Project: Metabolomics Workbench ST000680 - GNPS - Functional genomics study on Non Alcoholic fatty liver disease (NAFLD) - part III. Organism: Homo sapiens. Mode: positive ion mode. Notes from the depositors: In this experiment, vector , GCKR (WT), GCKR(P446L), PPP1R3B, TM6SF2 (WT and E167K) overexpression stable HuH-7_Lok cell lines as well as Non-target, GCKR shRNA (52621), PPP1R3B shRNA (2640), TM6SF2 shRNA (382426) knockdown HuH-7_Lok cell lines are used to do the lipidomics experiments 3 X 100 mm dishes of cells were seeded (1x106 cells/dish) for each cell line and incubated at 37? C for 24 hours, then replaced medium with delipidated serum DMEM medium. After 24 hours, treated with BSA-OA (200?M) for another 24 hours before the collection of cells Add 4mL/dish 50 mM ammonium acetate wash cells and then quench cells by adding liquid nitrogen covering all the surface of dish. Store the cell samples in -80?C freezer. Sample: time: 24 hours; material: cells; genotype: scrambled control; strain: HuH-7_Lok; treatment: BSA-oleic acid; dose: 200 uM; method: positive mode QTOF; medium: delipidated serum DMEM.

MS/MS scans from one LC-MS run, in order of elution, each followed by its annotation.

{"Id": "F1", "Pepmass": 636.6296, "ChargeState": "1+", "RetentionTimeS": 518, "peak_mz": [264.269, 278.283, 282.279, 600.604, 618.616, 636.627], "rel_int": [310, 110, 45, 102, 999, 321], "annotation": ["C18H34N+", "C19H36N+", "C18H36NO+", "C41H78NO+ (2 H2O lost)", "C41H80NO2+ (H2O lost)", "precursor"]}
Interpretation: Fragments are those of a ceramide. Mass fits Cer 41:1;O2, C41H81NO3, as [M+H]+.

{"Id": "F2", "Pepmass": 650.6440, "ChargeState": "1+", "RetentionTimeS": 518, "peak_mz": [266.283, 284.294, 302.305, 614.624, 632.632, 650.643], "rel_int": [65, 132, 41, 82, 999, 744], "annotation": ["C18H36N+", "C18H38NO+", "C18H40NO2+", "C42H80NO+ (2 H2O lost)", "C42H82NO2+ (H2O lost)", "precursor"]}
Interpretation: Composition C42H84NO3+; not identified further. Likely class: Sphingolipids. (p = 1.00)

{"Id": "F3", "Pepmass": 706.5980, "ChargeState": "1+", "RetentionTimeS": 521, "peak_mz": [59.063, 184.074, 407.319, 409.329, 435.345, 437.365, 601.520, 671.586, 689.595, 706.590], "rel_int": [258, 166, 205, 389, 64, 127, 230, 74, 77, 999], "annotation": ["", "", "", "C25H45O4+", "C27H47O4+", "", "C39H69O4+ (C4H11NO2 lost)", "C43H77NO4+•", "C43H79NO5+•", "precursor"]}
Interpretation: [M+NH4]+ of TG 40:3, C43H76O6 (rule-based lipid annotation). Only the total of carbons and double bonds is known.

{"Id": "F4", "Pepmass": 718.6320, "ChargeState": "1+", "RetentionTimeS": 524, "peak_mz": [313.276, 339.290, 345.315, 367.320, 419.352, 683.597, 701.608, 718.635], "rel_int": [38, 291, 70, 38, 267, 999, 519, 676], "annotation": ["", "C21H39O3+", "C24H41O+", "", "C27H47O3+", "C45H79O4+ (H2O + NH3 lost)", "C45H81O5+ (NH3 lost)", "precursor"]}
Interpretation: Fragments are those of a diacylglycerol. Mass fits DG 18:1_24:3, C45H80O5, as [M+NH4]+.

{"Id": "F5", "Pepmass": 548.5366, "ChargeState": "1+", "RetentionTimeS": 528, "peak_mz": [149.058, 252.270, 264.268, 282.277, 419.347, 518.527, 530.526, 531.266, 548.538], "rel_int": [19, 59, 519, 79, 26, 22, 83, 20, 999], "annotation": ["", "C17H34N+", "C18H34N+", "C18H36NO+", "", "C35H68NO+ (CH2O lost)", "C36H68NO+ (H2O lost)", "", "precursor"]}
Interpretation: Lipid: Cer 18:1;O2/18:0 (C36H71NO3, [M+H-H2O]+).

{"Id": "F6", "Pepmass": 840.7269, "ChargeState": "1+", "RetentionTimeS": 529, "peak_mz": [264.267, 292.298, 369.353, 642.651, 655.558, 660.659, 678.673, 782.574, 822.717], "rel_int": [116, 89, 32, 112, 34, 624, 79, 38, 999], "annotation": ["C18H34N+", "C20H38N+", "", "", "", "C48H84+•", "C44H88NO3+ (C6H10O5 lost)", "", "C50H96NO7+ (H2O lost)"]}
Interpretation: C50H98NO8+; most likely C50H97NO8 as [M+H]+. No structure assigned. Likely class: Sphingolipids. (p = 0.99)

{"Id": "F7", "Pepmass": 871.7600, "ChargeState": "1+", "RetentionTimeS": 530, "peak_mz": [184.073, 603.517, 685.628, 686.615, 784.599, 811.521, 811.622, 853.706, 853.749, 871.748], "rel_int": [124, 11, 10, 6, 14, 9, 13, 9, 16, 999], "annotation": ["C5H15NO4P+", "", "C42H86O4P+ (C9H18N2O2 lost)", "", "", "", "", "", "C51H102N2O5P+ (H2O lost)", ""]}
Interpretation: Fragments are those of a sphingomyelin. Mass fits SM 46:1;O2, C51H103N2O6P, as [M+H]+.

{"Id": "F8", "Pepmass": 744.6474, "ChargeState": "1+", "RetentionTimeS": 532, "peak_mz": [197.079, 339.288, 371.330, 445.368, 603.538, 709.610, 727.622, 744.644], "rel_int": [212, 243, 67, 177, 324, 871, 948, 999], "annotation": ["", "C21H39O3+", "C26H43O+", "C29H49O3+", "C39H71O4+ (C8H15NO lost)", "C47H81O4+ (H2O + NH3 lost)", "C47H83O5+ (NH3 lost)", "precursor"]}
Interpretation: Head-group and chain ions give diacylglycerol: DG 18:1_26:4, C47H82O5, [M+NH4]+.

{"Id": "F9", "Pepmass": 830.6633, "ChargeState": "1+", "RetentionTimeS": 532, "peak_mz": [184.073, 514.356, 689.642, 770.592], "rel_int": [164, 82, 999, 315], "annotation": ["C5H15NO4P+", "", "C45H85O4+ (C2H8NO4P lost)", ""]}
Interpretation: Precursor ion composition C47H93NO8P+; no structure assigned.

{"Id": "F10", "Pepmass": 638.6437, "ChargeState": "1+", "RetentionTimeS": 533, "peak_mz": [252.268, 270.278, 284.293, 339.289, 368.386, 602.608, 603.533, 620.632, 621.546, 638.642], "rel_int": [22, 45, 26, 227, 32, 28, 380, 569, 27, 999], "annotation": ["", "C17H36NO+", "C18H38NO+", "C21H39O3+", "", "", "", "C41H82NO2+ (H2O lost)", "", "precursor"]}
Interpretation: C41H84NO3+; most likely C41H83NO3 as [M+H]+. No structure assigned. Likely class: Sphingolipids. (p = 0.99)

{"Id": "F11", "Pepmass": 694.6335, "ChargeState": "1+", "RetentionTimeS": 534, "peak_mz": [311.257, 313.274, 339.288, 367.319, 395.351, 421.366, 423.382, 659.594, 677.605, 694.630], "rel_int": [53, 40, 333, 46, 372, 42, 71, 999, 105, 302], "annotation": ["C19H35O3+", "", "C21H39O3+", "C23H43O3+", "C25H47O3+", "C27H49O3+", "C27H51O3+", "C43H79O4+ (H2O + NH3 lost)", "C43H81O5+ (NH3 lost)", "precursor"]}
Interpretation: Head-group and chain ions give diacylglycerol: DG 18:1_22:1, C43H80O5, [M+NH4]+.

{"Id": "F12", "Pepmass": 658.6473, "ChargeState": "1+", "RetentionTimeS": 536, "peak_mz": [252.268, 264.268, 280.299, 282.278, 290.282, 292.298, 310.307, 374.378, 640.640, 658.649], "rel_int": [14, 150, 14, 23, 21, 143, 17, 12, 83, 999], "annotation": ["C17H34N+", "C18H34N+", "C19H38N+", "C18H36NO+", "", "C20H38N+", "", "C26H48N+", "C44H82NO+ (H2O lost)", "precursor"]}
Interpretation: Composition C44H84NO2+; not identified further. Likely class: Sphingolipids. (p = 1.00)

{"Id": "F13", "Pepmass": 720.6470, "ChargeState": "1+", "RetentionTimeS": 539, "peak_mz": [311.258, 339.289, 421.367, 449.399, 685.612, 703.622, 720.649], "rel_int": [38, 368, 379, 55, 999, 162, 506], "annotation": ["", "C21H39O3+", "C27H49O3+", "C29H53O3+", "C45H81O4+ (H2O + NH3 lost)", "C45H83O5+ (NH3 lost)", "precursor"]}
Interpretation: Head-group and chain ions give diacylglycerol: DG 18:1_24:2, C45H82O5, [M+NH4]+. Chain lengths come from the fragments; sn-positions and double-bond positions are open.

{"Id": "F14", "Pepmass": 646.6486, "ChargeState": "1+", "RetentionTimeS": 543, "peak_mz": [264.268, 266.283, 278.283, 282.278, 292.298, 296.293, 368.389, 616.636, 628.638, 646.646], "rel_int": [72, 21, 218, 10, 43, 33, 8, 18, 100, 999], "annotation": ["C18H34N+", "C18H36N+", "C19H36N+", "C18H36NO+", "", "C19H38NO+", "", "C42H82NO+ (CH2O lost)", "C43H82NO+ (H2O lost)", "precursor"]}
Interpretation: Composition C43H84NO2+; not identified further. Likely class: Sphingolipids. (p = 0.99)

{"Id": "F15", "Pepmass": 890.7778, "ChargeState": "1+", "RetentionTimeS": 555, "peak_mz": [339.289, 573.486, 575.501, 591.496, 601.517, 603.531, 837.729, 855.740, 873.750, 890.776], "rel_int": [46, 485, 175, 41, 223, 332, 114, 999, 70, 511], "annotation": ["C21H39O3+", "C37H65O4+", "C37H67O4+", "C37H67O5+", "C39H69O4+", "", "C55H97O5+ (2 H2O + NH3 lost)", "C55H99O6+ (H2O + NH3 lost)", "C55H101O7+ (NH3 lost)", "precursor"]}
Interpretation: Ion formula probably C55H104NO7+.

{"Id": "F16", "Pepmass": 660.6609, "ChargeState": "1+", "RetentionTimeS": 559, "peak_mz": [252.267, 264.269, 280.299, 282.278, 292.299, 310.312, 376.393, 387.363, 642.652, 660.662], "rel_int": [12, 172, 13, 26, 129, 19, 11, 21, 82, 999], "annotation": ["C17H34N+", "C18H34N+", "C19H38N+", "C18H36NO+", "C20H38N+", "C20H40NO+", "C26H50N+", "", "C44H84NO+ (H2O lost)", "precursor"]}
Interpretation: Composition C44H86NO2+; not identified further. Likely class: Sphingolipids. (p = 1.00)

{"Id": "F17", "Pepmass": 722.6650, "ChargeState": "1+", "RetentionTimeS": 559, "peak_mz": [311.258, 339.289, 423.383, 451.414, 687.626, 705.636, 722.664], "rel_int": [47, 189, 235, 70, 999, 70, 191], "annotation": ["C19H35O3+", "C21H39O3+", "C27H51O3+", "C29H55O3+", "C45H83O4+ (H2O + NH3 lost)", "C45H85O5+ (NH3 lost)", "precursor"]}
Interpretation: [M+NH4]+ of DG 18:1_24:1, C45H84O5 (rule-based lipid annotation).

{"Id": "F18", "Pepmass": 750.6579, "ChargeState": "1+", "RetentionTimeS": 566, "peak_mz": [88.113, 451.376, 479.409, 507.440, 521.451, 522.522, 540.530, 715.646, 732.719, 750.659], "rel_int": [183, 242, 330, 211, 179, 823, 309, 250, 317, 999], "annotation": ["", "C28H51O4+", "C30H55O4+", "C32H59O4+", "", "C34H68NO2+", "", "C46H85NO4+•", "", "precursor"]}
Interpretation: Composition C46H88NO6+; not identified further. Likely class: Glycerolipids. (p = 0.99)

{"Id": "F19", "Pepmass": 776.6772, "ChargeState": "1+", "RetentionTimeS": 570, "peak_mz": [284.295, 494.492, 504.513, 505.421, 507.440, 512.501, 520.508, 522.524, 540.532, 758.735], "rel_int": [98, 408, 87, 140, 124, 158, 92, 999, 380, 546], "annotation": ["C18H38NO+", "C32H64NO2+", "C34H66NO+", "", "C32H59O4+", "C32H66NO3+", "C34H66NO2+", "C34H68NO2+", "C34H70NO3+", ""]}
Interpretation: Composition C48H90NO6+; not identified further. Likely class: Glycerolipids. (p = 0.97)

{"Id": "F20", "Pepmass": 907.8057, "ChargeState": "1+", "RetentionTimeS": 570, "peak_mz": [59.064, 575.500, 589.518, 590.519, 603.531, 604.535, 616.540, 872.773, 890.777, 907.794], "rel_int": [19, 16, 66, 132, 51, 95, 21, 151, 42, 999], "annotation": ["", "C32H67N2O6+", "", "", "", "", "", "C55H102NO6+ (H2O + NH3 lost)", "C55H104NO7+ (NH3 lost)", ""]}
Interpretation: Composition C55H107N2O7+; not identified further. This ion alone may not settle the call. (p = 0.95)
